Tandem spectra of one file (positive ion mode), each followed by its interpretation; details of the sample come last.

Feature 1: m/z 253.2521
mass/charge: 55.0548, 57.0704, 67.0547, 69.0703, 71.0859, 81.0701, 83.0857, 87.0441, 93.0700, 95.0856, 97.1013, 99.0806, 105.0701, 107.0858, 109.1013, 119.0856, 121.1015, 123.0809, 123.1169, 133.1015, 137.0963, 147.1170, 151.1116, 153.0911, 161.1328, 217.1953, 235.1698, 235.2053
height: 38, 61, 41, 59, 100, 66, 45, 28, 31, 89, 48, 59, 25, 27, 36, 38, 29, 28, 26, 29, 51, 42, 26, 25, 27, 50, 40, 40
Ion formula probably C17H33O+. (p = 0.79). Retention 237 s.
Assigned peaks: 123.1169 = C9H15+; 121.1015 = C9H13+; 109.1013 = C8H13+; 107.0858 = C8H11+; 99.0806 = C6H11O+; 97.1013 = C7H13+; 95.0856 = C7H11+; 93.0700 = C7H9+; 83.0857 = C6H11+; 81.0701 = C6H9+; 71.0859 = C5H11+; 69.0703 = C5H9+; 67.0547 = C5H7+; 57.0704 = C4H9+; 55.0548 = C4H7+

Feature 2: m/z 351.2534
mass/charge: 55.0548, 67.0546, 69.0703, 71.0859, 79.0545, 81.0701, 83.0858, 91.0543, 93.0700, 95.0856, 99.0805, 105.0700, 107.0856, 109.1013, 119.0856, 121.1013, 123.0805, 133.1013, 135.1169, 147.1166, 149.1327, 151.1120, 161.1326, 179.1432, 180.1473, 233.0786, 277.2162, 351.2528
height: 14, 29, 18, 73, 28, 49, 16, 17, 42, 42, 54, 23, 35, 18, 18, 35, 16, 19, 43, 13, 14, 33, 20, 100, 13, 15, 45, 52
Composition C21H35O4+; not identified further. (p = 1.00). Retention 238 s.
Assigned peaks: 351.2528 = C21H35O4+ precursor; 277.2162 = C18H29O2+ loss of C3H6O2; 179.1432 = C12H19O+; 161.1326 = C12H17+; 151.1120 = C10H15O+; 149.1327 = C11H17+; 147.1166 = C11H15+; 135.1169 = C10H15+; 133.1013 = C10H13+; 123.0805 = C8H11O+; 121.1013 = C9H13+; 119.0856 = C9H11+; 109.1013 = C8H13+; 107.0856 = C8H11+; 105.0700 = C8H9+; 99.0805 = C6H11O+; 95.0856 = C7H11+; 93.0700 = C7H9+; 91.0543 = C7H7+; 83.0858 = C6H11+; 81.0701 = C6H9+; 79.0545 = C6H7+; 71.0859 = C5H11+; 69.0703 = C5H9+; 67.0546 = C5H7+; 55.0548 = C4H7+

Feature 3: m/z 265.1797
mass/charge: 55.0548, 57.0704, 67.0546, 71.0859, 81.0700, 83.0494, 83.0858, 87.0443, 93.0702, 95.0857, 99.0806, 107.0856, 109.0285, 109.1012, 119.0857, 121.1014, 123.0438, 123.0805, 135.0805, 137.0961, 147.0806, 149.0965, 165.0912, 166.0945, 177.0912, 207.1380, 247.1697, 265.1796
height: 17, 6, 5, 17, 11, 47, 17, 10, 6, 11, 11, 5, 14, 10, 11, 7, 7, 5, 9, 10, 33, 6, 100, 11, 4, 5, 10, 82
Composition C16H25O3+; not identified further. (p = 1.00). Retention 239 s.
Assigned peaks: 265.1796 = C16H25O3+ precursor; 247.1697 = C16H23O2+ loss of H2O; 207.1380 = C13H19O2+ loss of C3H6O; 177.0912 = C11H13O2+ loss of C5H12O; 165.0912 = C10H13O2+; 149.0965 = C10H13O+; 147.0806 = C10H11O+; 137.0961 = C9H13O+; 135.0805 = C9H11O+; 123.0805 = C8H11O+; 123.0438 = C7H7O2+; 121.1014 = C9H13+; 119.0857 = C9H11+; 109.1012 = C8H13+; 109.0285 = C6H5O2+; 107.0856 = C8H11+; 99.0806 = C6H11O+; 95.0857 = C7H11+; 93.0702 = C7H9+; 87.0443 = C4H7O2+; 83.0858 = C6H11+; 83.0494 = C5H7O+; 81.0700 = C6H9+; 71.0859 = C5H11+; 67.0546 = C5H7+; 57.0704 = C4H9+; 55.0548 = C4H7+

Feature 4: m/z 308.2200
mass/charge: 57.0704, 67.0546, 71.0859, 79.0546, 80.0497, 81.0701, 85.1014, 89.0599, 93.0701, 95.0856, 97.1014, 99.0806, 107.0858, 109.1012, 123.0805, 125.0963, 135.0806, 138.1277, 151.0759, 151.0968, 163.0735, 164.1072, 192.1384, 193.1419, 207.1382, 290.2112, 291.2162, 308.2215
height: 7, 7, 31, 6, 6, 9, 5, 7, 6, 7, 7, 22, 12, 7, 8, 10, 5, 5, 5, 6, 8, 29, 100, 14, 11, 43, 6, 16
C18H30NO3+; most likely C18H29NO3 as [M+H]+. No structure assigned. (p = 0.94). Retention 240 s.
Assigned peaks: 308.2215 = C18H30NO3+ precursor; 290.2112 = C18H28NO2+ loss of H2O; 207.1382 = C13H19O2+; 192.1384 = C12H18NO+; 164.1072 = C10H14NO+; 151.0759 = C9H11O2+; 138.1277 = C9H16N+; 135.0806 = C9H11O+; 125.0963 = C8H13O+; 123.0805 = C8H11O+; 109.1012 = C8H13+; 107.0858 = C8H11+; 99.0806 = C6H11O+; 97.1014 = C7H13+; 95.0856 = C7H11+; 93.0701 = C7H9+; 85.1014 = C6H13+; 81.0701 = C6H9+; 80.0497 = C5H6N+; 79.0546 = C6H7+; 71.0859 = C5H11+; 67.0546 = C5H7+; 57.0704 = C4H9+

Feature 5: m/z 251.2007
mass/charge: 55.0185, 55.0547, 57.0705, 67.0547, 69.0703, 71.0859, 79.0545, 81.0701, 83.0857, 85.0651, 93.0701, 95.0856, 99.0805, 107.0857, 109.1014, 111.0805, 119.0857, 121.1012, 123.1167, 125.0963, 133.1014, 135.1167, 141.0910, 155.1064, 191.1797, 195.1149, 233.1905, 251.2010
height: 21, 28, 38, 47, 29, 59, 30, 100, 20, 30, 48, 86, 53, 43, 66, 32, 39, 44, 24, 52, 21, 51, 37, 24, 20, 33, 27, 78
Composition C16H27O2+; not identified further. (p = 1.00). Retention 241 s.
Assigned peaks: 251.2010 = C16H27O2+ precursor; 233.1905 = C16H25O+ loss of H2O; 191.1797 = C14H23+ loss of C2H4O2; 155.1064 = C9H15O2+ loss of C7H12; 141.0910 = C8H13O2+; 135.1167 = C10H15+; 133.1014 = C10H13+; 125.0963 = C8H13O+; 123.1167 = C9H15+; 121.1012 = C9H13+; 119.0857 = C9H11+; 111.0805 = C7H11O+; 109.1014 = C8H13+; 107.0857 = C8H11+; 99.0805 = C6H11O+; 95.0856 = C7H11+; 93.0701 = C7H9+; 85.0651 = C5H9O+; 83.0857 = C6H11+; 81.0701 = C6H9+; 79.0545 = C6H7+; 71.0859 = C5H11+; 69.0703 = C5H9+; 67.0547 = C5H7+; 57.0705 = C4H9+; 55.0547 = C4H7+; 55.0185 = C3H3O+

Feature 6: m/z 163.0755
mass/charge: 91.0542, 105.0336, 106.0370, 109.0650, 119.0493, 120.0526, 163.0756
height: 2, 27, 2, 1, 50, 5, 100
Composition C10H11O2+; not identified further. May be an in-source fragment. (p = 1.00). Retention 244 s.
Assigned peaks: 163.0756 = C10H11O2+ precursor; 119.0493 = C8H7O+ loss of C2H4O; 105.0336 = C7H5O+ loss of C3H6O

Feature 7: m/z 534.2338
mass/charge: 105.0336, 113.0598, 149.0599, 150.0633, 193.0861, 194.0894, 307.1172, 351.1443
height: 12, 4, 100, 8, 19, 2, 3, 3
C27H36NO10+; most likely C27H32O10 as [M+NH4]+. No structure assigned. Likely class: Benzene and substituted derivatives. (p = 0.97). Retention 244 s.
Candidates for C27H32O10 [M+NH4]+, with the chance of each: O=C(CCCC(=O)OCCOCCOC(=O)c1ccccc1)OCCOCCOC(=O)c1ccccc1 (in silico): 0.20; other: 0.80
Assigned peaks: 193.0861 = C11H13O3+; 149.0599 = C9H9O2+; 113.0598 = C6H9O2+; 105.0336 = C7H5O+

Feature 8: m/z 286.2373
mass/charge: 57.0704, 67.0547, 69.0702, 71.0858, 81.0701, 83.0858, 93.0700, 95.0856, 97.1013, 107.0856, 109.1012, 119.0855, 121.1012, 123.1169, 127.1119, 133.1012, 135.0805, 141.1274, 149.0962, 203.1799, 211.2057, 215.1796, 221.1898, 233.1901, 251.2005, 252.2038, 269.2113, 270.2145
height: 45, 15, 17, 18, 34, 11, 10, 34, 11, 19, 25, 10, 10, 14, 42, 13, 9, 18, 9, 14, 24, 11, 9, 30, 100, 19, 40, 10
Composition C16H32NO3+; not identified further. (p = 1.00). Retention 248 s.
Assigned peaks: 269.2113 = C16H29O3+ loss of NH3; 251.2005 = C16H27O2+ loss of H2O + NH3; 233.1901 = C16H25O+ loss of 2 H2O + NH3; 221.1898 = C15H25O+ loss of CH7NO2; 215.1796 = C16H23+ loss of H9NO3; 211.2057 = C14H27O+ loss of C2H5NO2; 203.1799 = C15H23+ loss of CH9NO3; 149.0962 = C10H13O+; 141.1274 = C9H17O+; 135.0805 = C9H11O+; 133.1012 = C10H13+; 127.1119 = C8H15O+; 123.1169 = C9H15+; 121.1012 = C9H13+; 119.0855 = C9H11+; 109.1012 = C8H13+; 107.0856 = C8H11+; 97.1013 = C7H13+; 95.0856 = C7H11+; 93.0700 = C7H9+; 83.0858 = C6H11+; 81.0701 = C6H9+; 71.0858 = C5H11+; 69.0702 = C5H9+; 67.0547 = C5H7+; 57.0704 = C4H9+

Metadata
Organism or sample type: Homo sapiens
MS platform: Q Exactive
Sample metadata: method: C18 reverse phase, positive ESI, Q Exactive; extract: ethanol-water (9:1); material: oral cavity swab; time: day 1
Accession: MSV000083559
